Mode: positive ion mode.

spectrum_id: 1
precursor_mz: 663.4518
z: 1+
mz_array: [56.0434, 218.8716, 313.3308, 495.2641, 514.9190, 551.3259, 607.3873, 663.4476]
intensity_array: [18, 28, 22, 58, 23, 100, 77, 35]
Tris(2,4-di-tert-butylphenyl)phosphate, CC(C)(C)c1ccc(OP(=O)(Oc2ccc(C(C)(C)C)cc2C(C)(C)C)Oc2ccc(C(C)(C)C)cc2C(C)(C)C)c(C(C)(C)C)c1; C42H63O4P, [M+H]+. No standard was run. Class: Organic phosphoric acids and derivatives.
Candidates for C42H63O4P [M+H]+, with the chance of each: Tris(2,4-di-tert-butylphenyl)phosphate, CC(C)(C)c1ccc(OP(=O)(Oc2ccc(C(C)(C)C)cc2C(C)(C)C)Oc2ccc(C(C)(C)C)cc2C(C)(C)C)c(C(C)(C)C)c1, p=0.90 | other, p=0.10
Peak assignments: 495.2641 C30H40O4P+ | 551.3259 C34H48O4P+ | 607.3873 C38H56O4P+ loss of C4H8 | 663.4476 C42H64O4P+ precursor

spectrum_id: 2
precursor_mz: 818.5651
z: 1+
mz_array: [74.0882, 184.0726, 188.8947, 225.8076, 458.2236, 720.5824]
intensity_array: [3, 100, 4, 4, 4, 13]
Level 4: C47H81NO8P+.
Peak assignments: 184.0726 C5H15NO4P+

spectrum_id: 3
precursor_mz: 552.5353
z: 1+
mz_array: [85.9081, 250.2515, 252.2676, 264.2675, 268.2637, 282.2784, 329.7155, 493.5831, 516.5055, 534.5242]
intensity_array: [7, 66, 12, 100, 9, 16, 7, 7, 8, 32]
ceramide; Cer 35:1;O2; C35H69NO3; [M+H]+.
Peak assignments: 250.2515 C17H32N+ | 252.2676 C17H34N+ | 264.2675 C18H34N+ | 268.2637 C17H34NO+ | 282.2784 C18H36NO+ | 534.5242 C35H68NO2+ loss of H2O

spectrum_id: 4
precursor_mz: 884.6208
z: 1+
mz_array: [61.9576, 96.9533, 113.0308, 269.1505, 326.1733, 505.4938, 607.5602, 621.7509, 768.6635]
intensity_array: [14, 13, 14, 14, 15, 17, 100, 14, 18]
PI 36:0, C45H87O13P, [M+NH4]+; phosphatidylinositol by its class-specific fragments.
Peak assignments: 269.1505 C11H26O5P+ | 326.1733 C20H24NO3+

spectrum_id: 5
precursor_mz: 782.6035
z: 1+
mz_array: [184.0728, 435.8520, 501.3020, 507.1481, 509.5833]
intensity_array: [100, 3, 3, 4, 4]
Ion formula C43H86NNaO7P+; adduct and structure open. Another ion of the same compound would help confirm this.

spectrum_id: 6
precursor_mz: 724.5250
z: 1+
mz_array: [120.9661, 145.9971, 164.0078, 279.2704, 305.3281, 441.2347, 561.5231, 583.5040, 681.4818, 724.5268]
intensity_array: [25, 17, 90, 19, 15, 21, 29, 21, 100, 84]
C39H76NNaO7P+; most likely C39H76NO7P as [M+Na]+. No structure assigned. Class: Glycerophospholipids.
Peak assignments: 145.9971 C2H6NNaO3P+ | 164.0078 C2H8NNaO4P+ | 441.2347 C21H39NaO6P+ | 561.5231 C37H69O3+ | 583.5040 C37H68NaO3+ | 681.4818 C37H71NaO7P+ loss of C2H5N | 724.5268 C39H76NNaO7P+ precursor

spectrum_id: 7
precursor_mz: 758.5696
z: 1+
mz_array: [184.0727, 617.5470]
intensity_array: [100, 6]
Ion formula C42H81NO8P+; adduct and structure open. Class: Glycerophospholipids.
Peak assignments: 184.0727 C5H15NO4P+ | 617.5470 C40H73O4+

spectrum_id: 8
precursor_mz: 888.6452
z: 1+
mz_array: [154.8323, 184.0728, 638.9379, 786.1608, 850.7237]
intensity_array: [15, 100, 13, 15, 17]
Lipid: PC 44:7 (C52H90NO8P, [M+H]+).
Peak assignments: 184.0728 C5H15NO4P+

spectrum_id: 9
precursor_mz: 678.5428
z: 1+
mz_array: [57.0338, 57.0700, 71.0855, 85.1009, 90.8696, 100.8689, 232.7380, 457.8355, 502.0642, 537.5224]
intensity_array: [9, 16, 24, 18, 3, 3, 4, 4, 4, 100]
Ion formula C37H77NO7P+; adduct and structure open. Class: Glycerophospholipids.
Peak assignments: 57.0338 C3H5O+ | 57.0700 C4H9+ | 71.0855 C5H11+ | 85.1009 C6H13+ | 537.5224 C35H69O3+

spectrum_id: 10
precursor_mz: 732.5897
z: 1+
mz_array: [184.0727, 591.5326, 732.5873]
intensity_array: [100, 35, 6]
[M+H]+ of PC O-33:1, C41H82NO7P.
Peak assignments: 184.0727 C5H15NO4P+ | 591.5326 C38H71O4+ | 732.5873 C41H83NO7P+ precursor

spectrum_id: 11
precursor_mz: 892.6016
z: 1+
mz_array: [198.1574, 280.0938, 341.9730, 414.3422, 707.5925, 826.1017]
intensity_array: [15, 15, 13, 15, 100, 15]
Lipid: PS 44:6 (C50H86NO10P, [M+H]+).
Peak assignments: 280.0938 C10H19NO6P+

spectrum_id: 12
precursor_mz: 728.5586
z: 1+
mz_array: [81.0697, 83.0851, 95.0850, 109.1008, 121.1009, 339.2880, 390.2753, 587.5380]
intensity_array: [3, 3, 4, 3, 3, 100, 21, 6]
C41H79NO7P+; most likely C41H78NO7P as [M+H]+. No structure assigned. Class: Glycerophospholipids.
Peak assignments: 95.0850 C7H11+ | 339.2880 C21H39O3+ | 390.2753 C20H41NO4P+ | 587.5380 C39H71O3+

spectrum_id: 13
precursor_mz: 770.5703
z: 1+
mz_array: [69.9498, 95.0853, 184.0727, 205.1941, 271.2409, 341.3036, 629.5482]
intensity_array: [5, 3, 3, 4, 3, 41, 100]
Lipid: PE 38:3 (C43H80NO8P, [M+H]+).
Peak assignments: 341.3036 C21H41O3+ | 629.5482 C41H73O4+

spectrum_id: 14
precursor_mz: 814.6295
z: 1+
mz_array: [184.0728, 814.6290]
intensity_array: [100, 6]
C46H89NO8P+; most likely C46H88NO8P as [M+H]+. No structure assigned. Class: Glycerophospholipids.
Peak assignments: 184.0728 C5H15NO4P+ | 814.6290 C46H89NO8P+ precursor

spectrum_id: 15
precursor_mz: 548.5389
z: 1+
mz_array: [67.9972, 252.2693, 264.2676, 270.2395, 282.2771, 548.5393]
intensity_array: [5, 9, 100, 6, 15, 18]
Ion formula C36H70NO2+; adduct and structure open. Class: Sphingolipids.
Peak assignments: 264.2676 C18H34N+ | 282.2771 C18H36NO+ | 548.5393 C36H70NO2+ precursor

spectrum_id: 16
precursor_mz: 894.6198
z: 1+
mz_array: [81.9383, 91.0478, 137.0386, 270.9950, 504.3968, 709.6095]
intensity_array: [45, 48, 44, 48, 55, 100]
Fragments are those of a phosphatidylserine. Mass fits PS 44:5, C50H88NO10P, as [M+H]+. Sum composition; the individual chains are not resolved.

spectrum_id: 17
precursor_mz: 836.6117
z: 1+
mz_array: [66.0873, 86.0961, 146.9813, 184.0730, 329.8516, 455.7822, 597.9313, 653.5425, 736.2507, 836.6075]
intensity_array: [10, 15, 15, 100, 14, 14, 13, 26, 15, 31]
Ion formula C46H88NNaO8P+; adduct and structure open. Another ion of the same compound would help confirm this.
Peak assignments: 86.0961 C5H12N+ | 146.9813 C2H5NaO4P+ | 836.6075 C46H88NNaO8P+ precursor

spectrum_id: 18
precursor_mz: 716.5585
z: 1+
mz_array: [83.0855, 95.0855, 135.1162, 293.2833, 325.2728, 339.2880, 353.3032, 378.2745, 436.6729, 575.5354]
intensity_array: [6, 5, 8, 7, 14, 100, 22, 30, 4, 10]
C40H79NO7P+; most likely C40H78NO7P as [M+H]+. No structure assigned. Class: Glycerophospholipids.
Peak assignments: 83.0855 C6H11+ | 95.0855 C7H11+ | 135.1162 C10H15+ | 293.2833 C20H37O+ | 325.2728 C20H37O3+ | 339.2880 C21H39O3+ | 353.3032 C22H41O3+ | 378.2745 C19H41NO4P+ | 575.5354 C38H71O3+

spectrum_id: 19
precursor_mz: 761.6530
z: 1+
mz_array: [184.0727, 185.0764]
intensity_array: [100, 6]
[M+H]+ of SM 38:0;O2, C43H89N2O6P.
Peak assignments: 184.0727 C5H15NO4P+

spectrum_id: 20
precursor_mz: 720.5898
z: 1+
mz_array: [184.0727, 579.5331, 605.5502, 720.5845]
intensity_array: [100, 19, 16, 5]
ether phosphatidylcholine; PC O-32:0; C40H82NO7P; [M+H]+.
Peak assignments: 184.0727 C5H15NO4P+ | 579.5331 C37H71O4+ | 605.5502 C39H73O4+ | 720.5845 C40H83NO7P+ precursor

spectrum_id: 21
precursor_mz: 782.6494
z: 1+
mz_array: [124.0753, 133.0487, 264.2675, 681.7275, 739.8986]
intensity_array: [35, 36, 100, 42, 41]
Lipid: HexCer 18:1;O2/22:1 (C46H87NO8, [M+H]+).
Peak assignments: 124.0753 C7H10NO+ | 133.0487 C5H9O4+ | 264.2675 C18H34N+

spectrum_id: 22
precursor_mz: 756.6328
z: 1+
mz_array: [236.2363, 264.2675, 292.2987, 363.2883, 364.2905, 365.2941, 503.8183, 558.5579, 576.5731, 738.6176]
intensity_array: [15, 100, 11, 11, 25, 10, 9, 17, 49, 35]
Lipid: HexCer 18:1;O2/20:0 (C44H85NO8, [M+H]+).
Peak assignments: 236.2363 C16H30N+ | 264.2675 C18H34N+ | 292.2987 C20H38N+ | 363.2883 C23H39O3+ | 558.5579 C38H72NO+

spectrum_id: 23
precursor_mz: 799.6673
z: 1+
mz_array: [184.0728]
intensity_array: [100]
[M+H]+ of SM 41:2;O2, C46H91N2O6P.
Peak assignments: 184.0728 C5H15NO4P+

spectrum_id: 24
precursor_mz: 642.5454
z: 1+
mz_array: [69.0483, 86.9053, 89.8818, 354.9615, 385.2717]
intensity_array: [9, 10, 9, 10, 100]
Ion formula C41H72NO4+; adduct and structure open.
Peak assignments: 385.2717 C25H37O3+

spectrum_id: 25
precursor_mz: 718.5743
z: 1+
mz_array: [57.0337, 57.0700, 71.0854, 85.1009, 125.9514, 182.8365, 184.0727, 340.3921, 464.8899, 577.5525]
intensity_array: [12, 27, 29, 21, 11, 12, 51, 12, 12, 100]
Ion formula C40H81NO7P+; adduct and structure open. Class: Glycerophospholipids.
Peak assignments: 57.0337 C3H5O+ | 57.0700 C4H9+ | 71.0854 C5H11+ | 85.1009 C6H13+ | 184.0727 C5H15NO4P+ | 340.3921 C23H50N+ | 577.5525 C38H73O3+

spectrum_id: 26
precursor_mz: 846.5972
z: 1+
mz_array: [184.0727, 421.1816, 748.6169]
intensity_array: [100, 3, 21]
Formula only (level 4): ion C49H85NO8P+; adduct uncertain.
Peak assignments: 184.0727 C5H15NO4P+

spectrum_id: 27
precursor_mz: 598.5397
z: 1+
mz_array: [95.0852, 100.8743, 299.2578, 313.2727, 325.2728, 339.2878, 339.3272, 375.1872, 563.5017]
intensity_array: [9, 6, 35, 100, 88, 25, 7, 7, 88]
Fragments are those of a diacylglycerol. Mass fits DG 33:1, C36H68O5, as [M+NH4]+.
Peak assignments: 95.0852 C7H11+ | 299.2578 C18H35O3+ | 313.2727 C19H37O3+ | 325.2728 C20H37O3+ | 339.2878 C21H39O3+ | 563.5017 C36H67O4+ loss of H2O + NH3

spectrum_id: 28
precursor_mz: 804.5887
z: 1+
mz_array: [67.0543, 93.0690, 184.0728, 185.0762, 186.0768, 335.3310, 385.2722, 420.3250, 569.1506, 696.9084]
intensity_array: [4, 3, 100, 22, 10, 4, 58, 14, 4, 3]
Ion formula C47H83NO7P+; adduct and structure open. Class: Glycerophospholipids.
Peak assignments: 184.0728 C5H15NO4P+ | 385.2722 C25H37O3+ | 420.3250 C29H42NO+

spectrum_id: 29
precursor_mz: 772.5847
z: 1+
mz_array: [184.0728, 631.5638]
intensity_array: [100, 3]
Ion formula probably C43H83NO8P+.
Peak assignments: 184.0728 C5H15NO4P+

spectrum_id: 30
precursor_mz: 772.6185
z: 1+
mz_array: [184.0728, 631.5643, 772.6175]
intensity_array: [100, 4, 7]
[M+H]+ of PC O-36:2, C44H86NO7P.
Peak assignments: 184.0728 C5H15NO4P+ | 772.6175 C44H87NO7P+ precursor

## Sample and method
Sample origin: Homo sapiens
Acquired on: Thermo Q Exactive Orbitrap
Material: prostate cancer cells
Extract: butanol-methanol 1:1
Genotype: empty vector control
Strain: CWR22res
Run details: chromatography: Reversed phase; Acquity CSH C18 (100 x 2.1mm, 1.7um); condition: CWR22res_EV
Data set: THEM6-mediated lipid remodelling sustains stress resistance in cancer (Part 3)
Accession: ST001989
